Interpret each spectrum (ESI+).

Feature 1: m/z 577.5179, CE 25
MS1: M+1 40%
strong (>30%): 577.5176 [C37H69O4+ precursor]
medium (5-30%): 95.0858 [C7H11+] 81.0703 [C6H9+] 83.0859 [C6H11+] 109.1013 [C8H13+] 97.1015 [C7H13+] 85.1015 [C6H13+] 265.2521 [C18H33O+] 239.2364 [C16H31O+] 123.1168 [C9H15+] 135.1166 [C10H15+] 121.1012 [C9H13+]
weak (<5%): 111.1169 [C8H15+] 247.2415 [C18H31+] 137.1322 [C10H17+] 149.1324 [C11H17+] 151.1479 [C11H19+] 93.0704 [C7H9+] 107.0857 [C8H11+] 165.1637 [C12H21+] 125.1324 [C9H17+] 163.1476 [C12H19+] 99.1169 [C7H15+] 85.0650 [C5H9O+] 79.0544 [C6H7+] 111.0802 [C7H11O+] 113.0958 [C7H13O+]
Interpretation: Composition C37H69O4+; not identified further. Likely class: Glycerolipids. Confidence 1.00. tR 1108 s.

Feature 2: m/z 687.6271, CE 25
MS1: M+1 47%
strong (>30%): 687.6269 [C45H83O4+ precursor]
medium (5-30%): 95.0858 [C7H11+] 83.0859 [C6H11+] 97.1014 [C7H13+] 81.0703 [C6H9+] 109.1013 [C8H13+] 349.3459 [C24H45O+] 121.1012 [C9H13+] 111.1170 [C8H15+] 265.2520 [C18H33O+] 135.1166 [C10H15+]
weak (<5%): 123.1168 [C9H15+] 149.1323 [C11H17+] 247.2414 [C18H31+] 85.1016 [C6H13+] 331.3354 [C24H43+] 137.1322 [C10H17+] 107.0857 [C8H11+] 93.0702 [C7H9+] 125.1325 [C9H17+] 151.1478 [C11H19+] 163.1478 [C12H19+] 165.1636 [C12H21+] 113.0962 [C7H13O+] 79.0546 [C6H7+] 141.1273 [C9H17O+] 405.3713 153.1272 [C10H17O+] 99.0805 [C6H11O+] 377.3799 127.1116 [C8H15O+] 85.0651 [C5H9O+]
Interpretation: Composition C45H83O4+; not identified further. Likely class: Glycerolipids. Confidence 0.99. tR 1107 s.

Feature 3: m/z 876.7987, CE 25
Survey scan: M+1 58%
strong (>30%): 577.5176 [C37H69O4+] 603.5333 [C39H71O4+]
medium (5-30%): 85.1016 [C6H13+] 95.0857 [C7H11+] 265.2520 [C18H33O+] 620.6049 109.1013 [C8H13+] 81.0703 [C6H9+] 97.1014 [C7H13+] 83.0859 [C6H11+]
weak (<5%): 605.5499 [C39H73O4+] 135.1164 [C10H15+] 121.1016 [C9H13+]
Interpretation: triacylglycerol; TG 52:2; C55H102O6; [M+NH4]+. tR 1108 s.

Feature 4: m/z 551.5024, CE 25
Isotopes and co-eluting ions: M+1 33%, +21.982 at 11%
strong (>30%): 551.5016 [C35H67O4+ precursor]
medium (5-30%): 95.0858 [C7H11+] 85.1016 [C6H13+] 239.2364 [C16H31O+] 109.1013 [C8H13+] 83.0859 [C6H11+] 81.0703 [C6H9+] 495.2648 123.1168 [C9H15+] 97.1014 [C7H13+]
weak (<5%): 439.2023 137.1322 [C10H17+] 111.1169 [C8H15+] 221.2262 [C16H29+] 125.1322 [C9H17+] 99.1170 [C7H15+] 383.1392 151.1477 [C11H19+] 496.2665 165.1629 139.1476 [C10H19+] 257.2462
Interpretation: Composition C35H67O4+; not identified further. Likely class: Glycerolipids. Confidence 1.00. tR 1108 s.

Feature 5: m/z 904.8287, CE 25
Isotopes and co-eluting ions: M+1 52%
strong (>30%): 605.5476 603.5335 [C39H71O4+] 577.5179 [C37H69O4+]
medium (5-30%): 631.5646 [C41H75O4+] 604.5378 95.0858 [C7H11+] 83.0859 [C6H11+] 265.2515 97.1014 [C7H13+] 81.0703 [C6H9+] 109.1012 [C8H13+] 647.5990 [C42H79O4+] 633.5801 [C41H77O4+] 619.5630 121.1012 [C9H13+] 135.1168 [C10H15+]
weak (<5%): 85.1014 [C6H13+] 111.1169 [C8H15+]
Interpretation: triacylglycerol; TG 54:2; C57H106O6; [M+NH4]+. tR 1108 s.

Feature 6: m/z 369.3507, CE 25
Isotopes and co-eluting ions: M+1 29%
strong (>30%): 369.3508 [C27H45+ precursor]
medium (5-30%): 147.1165 [C11H15+] 161.1321 [C12H17+] 135.1167 [C10H15+] 109.1013 [C8H13+] 95.0858 [C7H11+] 149.1321 [C11H17+] 175.1474 [C13H19+ (loss of C14H26)] 243.2103 [C18H27+ (loss of C9H18)] 215.1796 [C16H23+ (loss of C11H22)] 259.2414 [C19H31+ (loss of C8H14)]
weak (<5%): 133.1005 [C10H13+] 81.0704 [C6H9+] 123.1169 [C9H15+] 203.1793 [C15H23+ (loss of C12H22)] 287.2726 121.1012 [C9H13+] 273.2577 [C20H33+ (loss of C7H12)] 111.1172 [C8H15+] 189.1642 [C14H21+ (loss of C13H24)] 257.2259 [C19H29+ (loss of C8H16)] 229.1950 [C17H25+ (loss of C10H20)] 163.1476 [C12H19+] 97.1014 [C7H13+] 217.1951 [C16H25+ (loss of C11H20)] 83.0858 [C6H11+] 233.2259 [C17H29+ (loss of C10H16)] 201.1629 219.2101 [C16H27+ (loss of C11H18)] 205.1948 [C15H25+ (loss of C12H20)] 137.1324 [C10H17+] 193.1949 [C14H25+ (loss of C13H20)] 119.0853 [C9H11+] 165.1637 [C12H21+] 107.0854 [C8H11+] 125.1324 [C9H17+]
Interpretation: Composition C27H45+; not identified further. Likely class: Steroids and steroid derivatives. May be an in-source fragment. Confidence 1.00. tR 1107 s.

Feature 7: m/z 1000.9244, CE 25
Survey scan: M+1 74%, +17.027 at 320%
strong (>30%): 701.6423 603.5337 [C39H71O4+]
medium (5-30%): 95.0858 [C7H11+] 703.6571 689.6422 715.6593 [C47H87O4+] 617.5500 [C40H73O4+] 589.5182 [C38H69O4+] 615.5343 [C40H71O4+] 81.0703 [C6H9+] 601.5157 109.1013 [C8H13+] 687.6277 [C45H83O4+] 97.1014 [C7H13+] 83.0860 [C6H11+] 675.6229 121.1010 [C9H13+] 265.2514 135.1167 [C10H15+] 123.1167 [C9H15+] 111.1170 [C8H15+] 339.2895 [C21H39O3+] 149.1322 [C11H17+] 673.6089 729.6754 [C48H89O4+] 649.5916
weak (<5%): 727.6613 [C48H87O4+] 137.1327 [C10H17+] 85.1015 [C6H13+]
Interpretation: Lipid: TG 61:3 (C64H118O6, [M+NH4]+). tR 1108 s.

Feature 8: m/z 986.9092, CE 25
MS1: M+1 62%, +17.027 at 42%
strong (>30%): 687.6271 [C45H83O4+] 603.5338 [C39H71O4+] 80.9483
medium (5-30%): 95.0858 [C7H11+] 663.6270 [C43H83O4+] 689.6430 [C45H85O4+] 81.0702 [C6H9+] 265.2520 [C18H33O+] 575.5026 [C37H67O4+] 97.1014 [C7H13+] 83.0860 [C6H11+] 601.5182 [C39H69O4+] 109.1013 [C8H13+] 659.5955 715.6567 713.6442 [C47H85O4+] 135.1165 [C10H15+] 121.1013 [C9H13+] 631.5662 [C41H75O4+]
weak (<5%): 123.1169 [C9H15+] 577.5163 149.1326 [C11H17+]
Interpretation: Lipid: TG 60:3 (C63H116O6, [M+NH4]+). Only the total of carbons and double bonds is known. tR 1108 s.

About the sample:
Organism or sample type: Homo sapiens
MS platform: ABI Sciex 6600 TripleTOF
Run details: genotype: wild type; strain: PLC/PRF/5 (PLC) hepatocellular carcinoma cell line; material: Cultured cells; chromatography: HILIC; ACQUITY UPLC BEH Amide (100 x 2.1mm,1.7um)
Data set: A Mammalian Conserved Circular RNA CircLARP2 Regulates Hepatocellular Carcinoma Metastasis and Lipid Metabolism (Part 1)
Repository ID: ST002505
